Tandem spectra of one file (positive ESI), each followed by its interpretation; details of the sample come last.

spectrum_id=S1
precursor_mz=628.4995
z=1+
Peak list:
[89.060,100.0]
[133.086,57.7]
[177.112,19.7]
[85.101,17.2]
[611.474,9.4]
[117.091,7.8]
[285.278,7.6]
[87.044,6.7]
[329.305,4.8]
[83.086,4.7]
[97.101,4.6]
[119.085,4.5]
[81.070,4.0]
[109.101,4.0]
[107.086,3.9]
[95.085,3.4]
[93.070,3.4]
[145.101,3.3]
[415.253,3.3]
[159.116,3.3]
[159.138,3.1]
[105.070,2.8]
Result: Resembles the [M+NH4]+ spectrum of Polidocanol (CCCCCCCCCCCCOCCOCCOCCOCCOCCOCCOCCOCCOCCO, m/z 600.4681); the precursor differs by +C2H4. Formula C32H66O10, [M+NH4]+. The scaffold is a hypothesis. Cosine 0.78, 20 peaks. RT = 11.3 min.
Annotated peaks: m/z 611.474 C32H67O10+ (NH3 lost); m/z 415.253 C18H39O10+; m/z 329.305 C20H41O3+; m/z 285.278 C18H37O2+; m/z 177.112 C8H17O4+; m/z 117.091 C6H13O2+; m/z 97.101 C7H13+; m/z 89.060 C4H9O2+; m/z 87.044 C4H7O2+; m/z 85.101 C6H13+; m/z 83.086 C6H11+

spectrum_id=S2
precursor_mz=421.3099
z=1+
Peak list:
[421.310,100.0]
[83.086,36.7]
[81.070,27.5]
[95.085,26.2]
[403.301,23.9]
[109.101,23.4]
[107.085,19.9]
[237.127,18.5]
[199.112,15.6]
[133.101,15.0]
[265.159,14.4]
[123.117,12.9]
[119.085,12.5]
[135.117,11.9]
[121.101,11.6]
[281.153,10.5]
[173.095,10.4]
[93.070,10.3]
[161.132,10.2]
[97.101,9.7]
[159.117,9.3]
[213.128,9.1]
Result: Composition C29H41O2+; not identified further. RT = 11.4 min.
Annotated peaks: m/z 421.310 precursor; m/z 403.301 C29H39O+ (H2O lost); m/z 281.153 C19H21O2+; m/z 265.159 C19H21O+; m/z 237.127 C17H17O+; m/z 213.128 C15H17O+; m/z 199.112 C14H15O+; m/z 173.095 C12H13O+; m/z 161.132 C12H17+; m/z 159.117 C12H15+; m/z 135.117 C10H15+; m/z 123.117 C9H15+; m/z 119.085 C9H11+; m/z 109.101 C8H13+; m/z 107.085 C8H11+; m/z 97.101 C7H13+; m/z 95.085 C7H11+; m/z 93.070 C7H9+; m/z 83.086 C6H11+; m/z 81.070 C6H9+

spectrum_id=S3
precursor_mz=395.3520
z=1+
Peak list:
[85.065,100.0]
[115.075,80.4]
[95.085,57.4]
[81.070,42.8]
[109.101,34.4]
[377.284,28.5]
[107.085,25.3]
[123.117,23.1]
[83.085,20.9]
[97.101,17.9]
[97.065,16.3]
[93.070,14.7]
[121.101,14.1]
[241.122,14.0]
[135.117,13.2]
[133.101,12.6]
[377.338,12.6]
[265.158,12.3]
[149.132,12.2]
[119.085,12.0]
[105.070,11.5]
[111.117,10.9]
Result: Composition C25H47O3+; not identified further. RT = 11.4 min.
Annotated peaks: m/z 149.132 C11H17+; m/z 135.117 C10H15+; m/z 123.117 C9H15+; m/z 119.085 C9H11+; m/z 115.075 C6H11O2+; m/z 111.117 C8H15+; m/z 109.101 C8H13+; m/z 107.085 C8H11+; m/z 105.070 C8H9+; m/z 97.101 C7H13+; m/z 97.065 C6H9O+; m/z 95.085 C7H11+; m/z 93.070 C7H9+; m/z 85.065 C5H9O+; m/z 83.085 C6H11+; m/z 81.070 C6H9+

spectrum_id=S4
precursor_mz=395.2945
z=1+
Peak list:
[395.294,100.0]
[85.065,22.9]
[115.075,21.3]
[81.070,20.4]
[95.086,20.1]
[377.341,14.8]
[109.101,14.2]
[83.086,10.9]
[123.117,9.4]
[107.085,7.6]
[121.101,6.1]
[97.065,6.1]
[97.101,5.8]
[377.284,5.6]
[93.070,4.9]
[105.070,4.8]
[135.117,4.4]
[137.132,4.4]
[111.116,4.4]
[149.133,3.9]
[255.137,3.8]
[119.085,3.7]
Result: Composition C27H39O2+; not identified further. RT = 11.4 min.
Candidates for C27H40O3 [M+H-H2O]+, with the chance of each: CC(C)CCCC(C)C1CCC2(O)C3=CC(=O)C4=CC(=O)CCC4(C)C3CCC12C: 18%; CC(C)CCCC(C)C1CC(=O)C2=C3C(=O)CC4CC(=O)CCC4(C)C3CCC21C: 4%; something else: 78%
Annotated peaks: m/z 395.294 precursor; m/z 377.284 C27H37O+ (H2O lost); m/z 255.137 C17H19O2+; m/z 149.133 C11H17+; m/z 137.132 C10H17+; m/z 135.117 C10H15+; m/z 123.117 C9H15+; m/z 119.085 C9H11+; m/z 115.075 C6H11O2+; m/z 111.116 C8H15+; m/z 109.101 C8H13+; m/z 107.085 C8H11+; m/z 105.070 C8H9+; m/z 97.101 C7H13+; m/z 97.065 C6H9O+; m/z 95.086 C7H11+; m/z 93.070 C7H9+; m/z 85.065 C5H9O+; m/z 83.086 C6H11+; m/z 81.070 C6H9+

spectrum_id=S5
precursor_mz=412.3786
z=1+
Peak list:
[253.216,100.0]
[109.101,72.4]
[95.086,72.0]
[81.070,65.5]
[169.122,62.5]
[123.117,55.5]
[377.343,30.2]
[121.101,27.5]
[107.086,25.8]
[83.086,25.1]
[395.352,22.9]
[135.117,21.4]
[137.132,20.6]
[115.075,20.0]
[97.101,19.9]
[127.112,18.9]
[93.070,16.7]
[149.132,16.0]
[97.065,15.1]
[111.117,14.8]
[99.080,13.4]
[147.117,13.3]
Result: Composition C25H50NO3+; not identified further. RT = 11.4 min.
Annotated peaks: m/z 395.352 C25H47O3+ (NH3 lost); m/z 377.343 C25H45O2+ (H2O + NH3 lost); m/z 253.216 C16H29O2+; m/z 169.122 C10H17O2+; m/z 149.132 C11H17+; m/z 147.117 C11H15+; m/z 137.132 C10H17+; m/z 135.117 C10H15+; m/z 127.112 C8H15O+; m/z 123.117 C9H15+; m/z 115.075 C6H11O2+; m/z 111.117 C8H15+; m/z 109.101 C8H13+; m/z 107.086 C8H11+; m/z 99.080 C6H11O+; m/z 97.101 C7H13+; m/z 97.065 C6H9O+; m/z 95.086 C7H11+; m/z 93.070 C7H9+; m/z 83.086 C6H11+; m/z 81.070 C6H9+

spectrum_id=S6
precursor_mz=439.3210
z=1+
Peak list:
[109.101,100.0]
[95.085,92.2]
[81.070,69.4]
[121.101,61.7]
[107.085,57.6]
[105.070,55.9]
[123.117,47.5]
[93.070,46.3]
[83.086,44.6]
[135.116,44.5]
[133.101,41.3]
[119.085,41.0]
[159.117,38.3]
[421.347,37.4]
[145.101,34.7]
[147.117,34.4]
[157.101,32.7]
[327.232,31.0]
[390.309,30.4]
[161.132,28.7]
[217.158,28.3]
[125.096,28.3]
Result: Best ion formula, uncertain: C29H43O3+. RT = 11.4 min.
Annotated peaks: m/z 327.232 C22H31O2+; m/z 217.158 C15H21O+; m/z 161.132 C12H17+; m/z 159.117 C12H15+; m/z 157.101 C12H13+; m/z 147.117 C11H15+; m/z 135.116 C10H15+; m/z 125.096 C8H13O+; m/z 123.117 C9H15+; m/z 119.085 C9H11+; m/z 109.101 C8H13+; m/z 107.085 C8H11+; m/z 105.070 C8H9+; m/z 95.085 C7H11+; m/z 93.070 C7H9+; m/z 83.086 C6H11+; m/z 81.070 C6H9+

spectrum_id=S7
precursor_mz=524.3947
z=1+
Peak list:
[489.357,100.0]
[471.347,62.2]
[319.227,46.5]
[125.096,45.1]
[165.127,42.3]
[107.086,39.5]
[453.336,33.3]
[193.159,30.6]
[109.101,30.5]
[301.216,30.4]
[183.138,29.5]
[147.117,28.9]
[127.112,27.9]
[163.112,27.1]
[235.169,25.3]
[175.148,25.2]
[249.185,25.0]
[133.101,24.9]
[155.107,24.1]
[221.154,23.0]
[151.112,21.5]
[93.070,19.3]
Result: Best ion formula, uncertain: C30H54NO6+. RT = 11.5 min.
Annotated peaks: m/z 489.357 C30H49O5+ (H2O + NH3 lost); m/z 471.347 C30H47O4+ (2 H2O + NH3 lost); m/z 453.336 C30H45O3+ (H9NO3 lost); m/z 319.227 C20H31O3+; m/z 249.185 C16H25O2+; m/z 235.169 C15H23O2+; m/z 221.154 C14H21O2+; m/z 193.159 C13H21O+; m/z 183.138 C11H19O2+; m/z 175.148 C13H19+; m/z 165.127 C11H17O+; m/z 163.112 C11H15O+; m/z 155.107 C9H15O2+; m/z 151.112 C10H15O+; m/z 147.117 C11H15+; m/z 127.112 C8H15O+; m/z 125.096 C8H13O+; m/z 109.101 C8H13+; m/z 107.086 C8H11+; m/z 93.070 C7H9+

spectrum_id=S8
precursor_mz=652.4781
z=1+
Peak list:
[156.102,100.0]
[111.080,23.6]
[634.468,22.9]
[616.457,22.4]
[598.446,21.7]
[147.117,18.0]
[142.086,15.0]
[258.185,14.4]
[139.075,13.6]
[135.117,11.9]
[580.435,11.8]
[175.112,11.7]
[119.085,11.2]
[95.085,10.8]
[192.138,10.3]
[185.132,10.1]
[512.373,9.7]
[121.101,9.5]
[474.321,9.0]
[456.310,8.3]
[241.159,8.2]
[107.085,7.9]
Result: Composition C37H66NO8+; not identified further. RT = 11.5 min.
Annotated peaks: m/z 634.468 C37H64NO7+ (H2O lost); m/z 616.457 C37H62NO6+ (2 H2O lost); m/z 598.446 C37H60NO5+ (3 H2O lost); m/z 580.435 C37H58NO4+ (H8O4 lost); m/z 258.185 C17H24NO+; m/z 241.159 C17H21O+; m/z 192.138 C12H18NO+; m/z 185.132 C14H17+; m/z 175.112 C12H15O+; m/z 156.102 C8H14NO2+; m/z 147.117 C11H15+; m/z 142.086 C7H12NO2+; m/z 139.075 C8H11O2+; m/z 135.117 C10H15+; m/z 119.085 C9H11+; m/z 111.080 C7H11O+; m/z 107.085 C8H11+; m/z 95.085 C7H11+

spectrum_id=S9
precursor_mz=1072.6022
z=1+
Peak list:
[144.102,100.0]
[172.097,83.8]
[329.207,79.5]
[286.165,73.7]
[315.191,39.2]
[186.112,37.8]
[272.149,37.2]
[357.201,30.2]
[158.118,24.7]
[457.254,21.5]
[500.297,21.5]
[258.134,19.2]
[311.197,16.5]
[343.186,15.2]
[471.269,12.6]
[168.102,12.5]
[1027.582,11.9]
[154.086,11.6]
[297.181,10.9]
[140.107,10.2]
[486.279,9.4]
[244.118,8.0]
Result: Likely formula C50H82N6O18 ([M+NH4]+, ion C50H86N7O18+). Class: Peptidomimetics. RT = 11.5 min.
Annotated peaks: m/z 1027.582 C49H83N6O17+ (CH3NO lost); m/z 486.279 C35H36NO+; m/z 357.201 C17H29N2O6+; m/z 343.186 C16H27N2O6+; m/z 329.207 C16H29N2O5+; m/z 315.191 C15H27N2O5+; m/z 311.197 C16H27N2O4+; m/z 297.181 C15H25N2O4+; m/z 286.165 C14H24NO5+; m/z 272.149 C13H22NO5+; m/z 258.134 C12H20NO5+; m/z 244.118 C11H18NO5+; m/z 186.112 C9H16NO3+; m/z 172.097 C8H14NO3+; m/z 168.102 C9H14NO2+; m/z 158.118 C8H16NO2+; m/z 154.086 C8H12NO2+; m/z 144.102 C7H14NO2+; m/z 140.107 C8H14NO+

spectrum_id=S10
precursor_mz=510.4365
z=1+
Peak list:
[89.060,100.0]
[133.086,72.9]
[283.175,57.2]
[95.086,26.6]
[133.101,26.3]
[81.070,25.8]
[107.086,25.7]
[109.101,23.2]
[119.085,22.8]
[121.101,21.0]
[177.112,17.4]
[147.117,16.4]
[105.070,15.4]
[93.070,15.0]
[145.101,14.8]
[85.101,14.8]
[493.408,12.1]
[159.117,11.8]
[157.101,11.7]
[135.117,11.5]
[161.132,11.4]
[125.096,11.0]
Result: Likely formula C27H56O7 ([M+NH4]+, ion C27H60NO7+). Class: Organooxygen compounds. RT = 11.6 min.
Candidates for C27H56O7 [M+NH4]+, with the chance of each: CCCCCCCCCCCCCCCOCCOCCOCCOCCOCCOCCO: 52%; something else: 48%
Annotated peaks: m/z 493.408 C27H57O7+ (NH3 lost); m/z 283.175 C12H27O7+; m/z 161.132 C12H17+; m/z 159.117 C12H15+; m/z 157.101 C12H13+; m/z 147.117 C11H15+; m/z 135.117 C10H15+; m/z 125.096 C8H13O+; m/z 119.085 C9H11+; m/z 109.101 C8H13+; m/z 107.086 C8H11+; m/z 105.070 C8H9+; m/z 95.086 C7H11+; m/z 93.070 C7H9+; m/z 85.101 C6H13+; m/z 81.070 C6H9+

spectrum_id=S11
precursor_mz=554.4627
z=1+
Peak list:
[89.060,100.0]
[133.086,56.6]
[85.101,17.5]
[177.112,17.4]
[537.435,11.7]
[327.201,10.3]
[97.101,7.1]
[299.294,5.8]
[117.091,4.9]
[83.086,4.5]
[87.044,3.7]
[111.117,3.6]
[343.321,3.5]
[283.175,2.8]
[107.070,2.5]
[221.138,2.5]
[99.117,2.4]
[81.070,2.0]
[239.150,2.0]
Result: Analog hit: Polidocanol | CCCCCCCCCCCCOCCOCCOCCOCCOCCOCCOCCOCCOCCO | [M+NH4]+ | delta -46.0055 | -CH2O2. Formula C29H60O8, [M+NH4]+. Treat the relationship as a lead only. RT = 11.6 min.
Annotated peaks: m/z 537.435 C29H61O8+ (NH3 lost); m/z 327.201 C14H31O8+; m/z 283.175 C12H27O7+; m/z 239.150 C10H23O6+; m/z 117.091 C6H13O2+; m/z 111.117 C8H15+; m/z 107.070 C4H11O3+; m/z 99.117 C7H15+; m/z 97.101 C7H13+; m/z 87.044 C4H7O2+; m/z 85.101 C6H13+; m/z 83.086 C6H11+

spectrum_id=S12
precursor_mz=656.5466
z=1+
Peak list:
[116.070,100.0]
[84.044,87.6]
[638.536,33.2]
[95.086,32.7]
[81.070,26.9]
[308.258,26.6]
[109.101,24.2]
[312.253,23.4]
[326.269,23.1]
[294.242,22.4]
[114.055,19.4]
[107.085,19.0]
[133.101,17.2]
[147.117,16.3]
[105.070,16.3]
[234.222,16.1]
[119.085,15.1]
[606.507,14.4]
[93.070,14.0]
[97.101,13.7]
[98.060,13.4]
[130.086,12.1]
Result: Likely formula C38H73NO7 ([M+H]+, ion C38H74NO7+). RT = 11.7 min.
Annotated peaks: m/z 638.536 C38H72NO6+ (H2O lost); m/z 606.507 C37H68NO5+ (CH6O2 lost); m/z 326.269 C19H36NO3+; m/z 312.253 C18H34NO3+; m/z 308.258 C19H34NO2+; m/z 294.242 C18H32NO2+; m/z 234.222 C16H28N+; m/z 147.117 C11H15+; m/z 130.086 C6H12NO2+; m/z 119.085 C9H11+; m/z 116.070 C5H10NO2+; m/z 114.055 C5H8NO2+; m/z 109.101 C8H13+; m/z 107.085 C8H11+; m/z 105.070 C8H9+; m/z 98.060 C5H8NO+; m/z 97.101 C7H13+; m/z 95.086 C7H11+; m/z 93.070 C7H9+; m/z 84.044 C4H6NO+; m/z 81.070 C6H9+

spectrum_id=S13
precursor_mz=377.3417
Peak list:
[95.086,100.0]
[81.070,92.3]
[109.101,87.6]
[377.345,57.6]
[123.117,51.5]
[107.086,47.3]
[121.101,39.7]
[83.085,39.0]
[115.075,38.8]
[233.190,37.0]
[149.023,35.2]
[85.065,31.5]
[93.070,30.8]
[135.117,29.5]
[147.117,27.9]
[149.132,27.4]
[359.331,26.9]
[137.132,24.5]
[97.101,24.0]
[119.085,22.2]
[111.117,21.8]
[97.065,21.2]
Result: No confident match or formula. RT = 11.7 min

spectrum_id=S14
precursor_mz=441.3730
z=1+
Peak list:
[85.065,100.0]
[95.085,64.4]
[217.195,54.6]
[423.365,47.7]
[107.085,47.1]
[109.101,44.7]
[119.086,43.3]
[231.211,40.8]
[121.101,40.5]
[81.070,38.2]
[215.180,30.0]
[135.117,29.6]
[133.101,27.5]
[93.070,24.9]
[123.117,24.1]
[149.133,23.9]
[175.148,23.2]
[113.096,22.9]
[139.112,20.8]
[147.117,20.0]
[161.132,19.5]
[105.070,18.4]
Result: Composition C30H49O2+; not identified further. Class: Prenol lipids. RT = 11.7 min.
Annotated peaks: m/z 231.211 C17H27+; m/z 217.195 C16H25+; m/z 215.180 C16H23+; m/z 175.148 C13H19+; m/z 161.132 C12H17+; m/z 149.133 C11H17+; m/z 147.117 C11H15+; m/z 139.112 C9H15O+; m/z 135.117 C10H15+; m/z 123.117 C9H15+; m/z 119.086 C9H11+; m/z 113.096 C7H13O+; m/z 109.101 C8H13+; m/z 107.085 C8H11+; m/z 105.070 C8H9+; m/z 95.085 C7H11+; m/z 93.070 C7H9+; m/z 85.065 C5H9O+; m/z 81.070 C6H9+

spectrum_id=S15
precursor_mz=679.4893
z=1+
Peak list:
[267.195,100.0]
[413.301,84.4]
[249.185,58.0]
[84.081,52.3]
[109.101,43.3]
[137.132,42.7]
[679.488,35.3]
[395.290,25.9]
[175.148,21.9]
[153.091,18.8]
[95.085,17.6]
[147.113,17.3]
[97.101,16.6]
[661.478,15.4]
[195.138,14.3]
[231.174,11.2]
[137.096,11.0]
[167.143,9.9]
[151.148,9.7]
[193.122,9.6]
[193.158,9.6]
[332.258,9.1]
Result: Best ion formula, uncertain: C38H67N2O8+. RT = 11.7 min.
Annotated peaks: m/z 679.488 precursor; m/z 661.478 C38H65N2O7+ (H2O lost); m/z 413.301 C22H41N2O5+; m/z 395.290 C22H39N2O4+; m/z 332.258 C21H34NO2+; m/z 267.195 C16H27O3+; m/z 249.185 C16H25O2+; m/z 231.174 C16H23O+; m/z 195.138 C12H19O2+; m/z 193.158 C13H21O+; m/z 193.122 C12H17O2+; m/z 175.148 C13H19+; m/z 167.143 C11H19O+; m/z 153.091 C9H13O2+; m/z 151.148 C11H19+; m/z 147.113 C6H15N2O2+; m/z 137.132 C10H17+; m/z 137.096 C9H13O+; m/z 109.101 C8H13+; m/z 97.101 C7H13+; m/z 95.085 C7H11+; m/z 84.081 C5H10N+

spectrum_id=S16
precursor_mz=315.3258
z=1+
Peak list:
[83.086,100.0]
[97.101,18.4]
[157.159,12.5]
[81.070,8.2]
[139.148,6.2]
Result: Likely formula C20H42O2 ([M+H]+, ion C20H43O2+). RT = 11.8 min.
Annotated peaks: m/z 157.159 C10H21O+; m/z 139.148 C10H19+; m/z 97.101 C7H13+; m/z 83.086 C6H11+; m/z 81.070 C6H9+

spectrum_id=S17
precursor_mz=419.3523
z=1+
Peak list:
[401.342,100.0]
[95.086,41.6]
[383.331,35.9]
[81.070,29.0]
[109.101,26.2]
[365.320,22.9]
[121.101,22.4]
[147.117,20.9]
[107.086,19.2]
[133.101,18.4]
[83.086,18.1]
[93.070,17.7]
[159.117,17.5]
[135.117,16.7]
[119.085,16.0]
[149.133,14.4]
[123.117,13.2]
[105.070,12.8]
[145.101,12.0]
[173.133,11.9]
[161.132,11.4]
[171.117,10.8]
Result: Likely formula C27H46O3 ([M+H]+, ion C27H47O3+). Class: Steroids and steroid derivatives. RT = 11.8 min.
Annotated peaks: m/z 401.342 C27H45O2+ (H2O lost); m/z 383.331 C27H43O+ (2 H2O lost); m/z 365.320 C27H41+ (3 H2O lost); m/z 173.133 C13H17+; m/z 171.117 C13H15+; m/z 161.132 C12H17+; m/z 159.117 C12H15+; m/z 149.133 C11H17+; m/z 147.117 C11H15+; m/z 135.117 C10H15+; m/z 123.117 C9H15+; m/z 119.085 C9H11+; m/z 109.101 C8H13+; m/z 107.086 C8H11+; m/z 105.070 C8H9+; m/z 95.086 C7H11+; m/z 93.070 C7H9+; m/z 83.086 C6H11+; m/z 81.070 C6H9+

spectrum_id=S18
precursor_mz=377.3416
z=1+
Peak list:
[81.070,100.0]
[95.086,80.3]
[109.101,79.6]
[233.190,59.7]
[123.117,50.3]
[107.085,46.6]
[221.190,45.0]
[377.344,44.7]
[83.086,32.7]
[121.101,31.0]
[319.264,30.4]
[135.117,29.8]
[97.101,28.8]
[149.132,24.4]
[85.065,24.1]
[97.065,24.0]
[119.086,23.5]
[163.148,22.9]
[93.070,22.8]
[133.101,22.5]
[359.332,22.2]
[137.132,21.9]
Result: Composition C25H45O2+; not identified further. RT = 11.8 min.
Annotated peaks: m/z 377.344 precursor; m/z 359.332 C25H43O+ (H2O lost); m/z 319.264 C21H35O2+ (C4H10 lost); m/z 233.190 C16H25O+; m/z 221.190 C15H25O+; m/z 163.148 C12H19+; m/z 149.132 C11H17+; m/z 137.132 C10H17+; m/z 135.117 C10H15+; m/z 123.117 C9H15+; m/z 119.086 C9H11+; m/z 109.101 C8H13+; m/z 107.085 C8H11+; m/z 97.101 C7H13+; m/z 97.065 C6H9O+; m/z 95.086 C7H11+; m/z 93.070 C7H9+; m/z 85.065 C5H9O+; m/z 83.086 C6H11+; m/z 81.070 C6H9+

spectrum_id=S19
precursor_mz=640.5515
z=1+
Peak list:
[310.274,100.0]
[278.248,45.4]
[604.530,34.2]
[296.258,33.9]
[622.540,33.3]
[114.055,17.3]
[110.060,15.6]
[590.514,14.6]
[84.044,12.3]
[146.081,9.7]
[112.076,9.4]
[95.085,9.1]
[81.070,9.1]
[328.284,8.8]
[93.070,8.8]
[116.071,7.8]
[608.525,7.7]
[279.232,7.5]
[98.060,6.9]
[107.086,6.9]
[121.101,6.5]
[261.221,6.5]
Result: Composition C38H74NO6+; not identified further. RT = 11.8 min.
Annotated peaks: m/z 622.540 C38H72NO5+ (H2O lost); m/z 608.525 C37H70NO5+ (CH4O lost); m/z 604.530 C38H70NO4+ (2 H2O lost); m/z 590.514 C37H68NO4+ (CH6O2 lost); m/z 328.284 C19H38NO3+; m/z 310.274 C19H36NO2+; m/z 296.258 C18H34NO2+; m/z 279.232 C18H31O2+; m/z 278.248 C18H32NO+; m/z 261.221 C18H29O+; m/z 146.081 C6H12NO3+; m/z 116.071 C5H10NO2+; m/z 114.055 C5H8NO2+; m/z 112.076 C6H10NO+; m/z 110.060 C6H8NO+; m/z 107.086 C8H11+; m/z 98.060 C5H8NO+; m/z 95.085 C7H11+; m/z 93.070 C7H9+; m/z 84.044 C4H6NO+; m/z 81.070 C6H9+

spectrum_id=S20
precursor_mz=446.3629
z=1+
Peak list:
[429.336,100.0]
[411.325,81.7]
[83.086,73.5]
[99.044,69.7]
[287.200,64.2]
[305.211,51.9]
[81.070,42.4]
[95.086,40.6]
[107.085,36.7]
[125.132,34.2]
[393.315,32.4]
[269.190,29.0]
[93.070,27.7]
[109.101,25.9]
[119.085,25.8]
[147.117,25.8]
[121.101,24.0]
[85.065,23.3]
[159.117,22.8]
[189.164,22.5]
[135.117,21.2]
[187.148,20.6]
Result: Composition C28H48NO3+; not identified further. RT = 11.8 min.
Annotated peaks: m/z 429.336 C28H45O3+ (NH3 lost); m/z 411.325 C28H43O2+ (H2O + NH3 lost); m/z 393.315 C28H41O+ (2 H2O + NH3 lost); m/z 305.211 C19H29O3+; m/z 287.200 C19H27O2+; m/z 189.164 C14H21+; m/z 187.148 C14H19+; m/z 159.117 C12H15+; m/z 147.117 C11H15+; m/z 135.117 C10H15+; m/z 125.132 C9H17+; m/z 119.085 C9H11+; m/z 109.101 C8H13+; m/z 107.085 C8H11+; m/z 99.044 C5H7O2+; m/z 95.086 C7H11+; m/z 93.070 C7H9+; m/z 85.065 C5H9O+; m/z 83.086 C6H11+; m/z 81.070 C6H9+

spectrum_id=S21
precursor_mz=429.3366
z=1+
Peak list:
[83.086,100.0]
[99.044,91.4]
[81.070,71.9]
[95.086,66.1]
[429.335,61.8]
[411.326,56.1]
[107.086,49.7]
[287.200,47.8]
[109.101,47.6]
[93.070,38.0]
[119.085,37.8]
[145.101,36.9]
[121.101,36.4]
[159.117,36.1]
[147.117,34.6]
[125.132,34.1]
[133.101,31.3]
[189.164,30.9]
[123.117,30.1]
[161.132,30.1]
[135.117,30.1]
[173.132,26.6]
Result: Composition C28H45O3+; not identified further. RT = 11.8 min.
Annotated peaks: m/z 429.335 precursor; m/z 411.326 C28H43O2+ (H2O lost); m/z 287.200 C19H27O2+; m/z 189.164 C14H21+; m/z 173.132 C13H17+; m/z 161.132 C12H17+; m/z 159.117 C12H15+; m/z 147.117 C11H15+; m/z 135.117 C10H15+; m/z 125.132 C9H17+; m/z 123.117 C9H15+; m/z 119.085 C9H11+; m/z 109.101 C8H13+; m/z 107.086 C8H11+; m/z 99.044 C5H7O2+; m/z 95.086 C7H11+; m/z 93.070 C7H9+; m/z 83.086 C6H11+; m/z 81.070 C6H9+

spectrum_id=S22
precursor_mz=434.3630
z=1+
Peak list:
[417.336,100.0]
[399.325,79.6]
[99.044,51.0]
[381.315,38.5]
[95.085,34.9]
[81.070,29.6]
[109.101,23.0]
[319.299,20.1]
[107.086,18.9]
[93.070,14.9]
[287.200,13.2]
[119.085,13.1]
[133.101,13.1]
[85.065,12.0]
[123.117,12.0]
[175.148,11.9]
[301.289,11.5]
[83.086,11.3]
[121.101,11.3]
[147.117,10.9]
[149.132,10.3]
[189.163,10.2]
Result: Composition C27H48NO3+; not identified further. RT = 11.8 min.
Annotated peaks: m/z 417.336 C27H45O3+ (NH3 lost); m/z 399.325 C27H43O2+ (H2O + NH3 lost); m/z 381.315 C27H41O+ (2 H2O + NH3 lost); m/z 319.299 C22H39O+; m/z 301.289 C22H37+; m/z 189.163 C14H21+; m/z 175.148 C13H19+; m/z 149.132 C11H17+; m/z 147.117 C11H15+; m/z 123.117 C9H15+; m/z 119.085 C9H11+; m/z 109.101 C8H13+; m/z 107.086 C8H11+; m/z 99.044 C5H7O2+; m/z 95.085 C7H11+; m/z 93.070 C7H9+; m/z 85.065 C5H9O+; m/z 83.086 C6H11+; m/z 81.070 C6H9+

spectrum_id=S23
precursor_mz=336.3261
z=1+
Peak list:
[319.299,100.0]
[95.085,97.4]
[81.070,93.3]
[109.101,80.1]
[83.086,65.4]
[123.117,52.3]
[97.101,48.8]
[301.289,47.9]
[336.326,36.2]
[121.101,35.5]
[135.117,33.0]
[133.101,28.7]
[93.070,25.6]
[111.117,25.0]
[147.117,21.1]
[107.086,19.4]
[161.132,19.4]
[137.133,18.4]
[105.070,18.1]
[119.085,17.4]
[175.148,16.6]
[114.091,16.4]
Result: Likely formula C22H41NO ([M+H]+, ion C22H42NO+). RT = 11.8 min.
Annotated peaks: m/z 336.326 precursor; m/z 319.299 C22H39O+ (NH3 lost); m/z 301.289 C22H37+ (H2O + NH3 lost); m/z 175.148 C13H19+; m/z 161.132 C12H17+; m/z 147.117 C11H15+; m/z 137.133 C10H17+; m/z 135.117 C10H15+; m/z 123.117 C9H15+; m/z 119.085 C9H11+; m/z 114.091 C6H12NO+; m/z 111.117 C8H15+; m/z 109.101 C8H13+; m/z 107.086 C8H11+; m/z 105.070 C8H9+; m/z 97.101 C7H13+; m/z 95.085 C7H11+; m/z 93.070 C7H9+; m/z 83.086 C6H11+; m/z 81.070 C6H9+

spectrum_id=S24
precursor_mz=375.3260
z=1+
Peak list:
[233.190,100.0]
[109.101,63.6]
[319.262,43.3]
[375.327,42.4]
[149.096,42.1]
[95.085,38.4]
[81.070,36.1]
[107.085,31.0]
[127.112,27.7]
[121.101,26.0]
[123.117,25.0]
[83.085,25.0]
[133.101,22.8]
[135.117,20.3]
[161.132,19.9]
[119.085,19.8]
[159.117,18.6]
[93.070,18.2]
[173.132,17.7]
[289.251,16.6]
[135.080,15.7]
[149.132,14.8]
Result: Composition C25H43O2+; not identified further. RT = 11.8 min.
Annotated peaks: m/z 375.327 precursor; m/z 319.262 C21H35O2+ (C4H8 lost); m/z 233.190 C16H25O+; m/z 173.132 C13H17+; m/z 161.132 C12H17+; m/z 159.117 C12H15+; m/z 149.132 C11H17+; m/z 149.096 C10H13O+; m/z 135.117 C10H15+; m/z 127.112 C8H15O+; m/z 123.117 C9H15+; m/z 119.085 C9H11+; m/z 109.101 C8H13+; m/z 107.085 C8H11+; m/z 95.085 C7H11+; m/z 93.070 C7H9+; m/z 83.085 C6H11+; m/z 81.070 C6H9+

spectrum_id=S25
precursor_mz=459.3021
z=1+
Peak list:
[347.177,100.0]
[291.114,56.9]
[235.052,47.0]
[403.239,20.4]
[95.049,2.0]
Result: Likely formula C28H43O3P ([M+H]+, ion C28H44O3P+). RT = 11.9 min.
Candidates for C28H43O3P [M+H]+, with the chance of each: bis(2,4-ditert-butylphenyl) hydrogen phosphite, CC(C)(C)c1ccc(OP(O)Oc2ccc(C(C)(C)C)cc2C(C)(C)C)c(C(C)(C)C)c1: 49%; bis(3,5-ditert-butylphenyl) hydrogen phosphite, CC(C)(C)c1cc(OP(O)Oc2cc(C(C)(C)C)cc(C(C)(C)C)c2)cc(C(C)(C)C)c1: 3%; bis(3,4-ditert-butylphenyl) hydrogen phosphite, CC(C)(C)c1ccc(OP(O)Oc2ccc(C(C)(C)C)c(C(C)(C)C)c2)cc1C(C)(C)C: 3%; something else: 45%
Annotated peaks: m/z 403.239 C24H36O3P+ (C4H8 lost); m/z 347.177 C20H28O3P+; m/z 291.114 C16H20O3P+; m/z 235.052 C12H12O3P+

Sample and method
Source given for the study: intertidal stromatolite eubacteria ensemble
Mass spectrometer: Q Exactive
Setting: stromatolite barrage pool
Material: pool water (dissolved organic matter)
Site: S7
Method: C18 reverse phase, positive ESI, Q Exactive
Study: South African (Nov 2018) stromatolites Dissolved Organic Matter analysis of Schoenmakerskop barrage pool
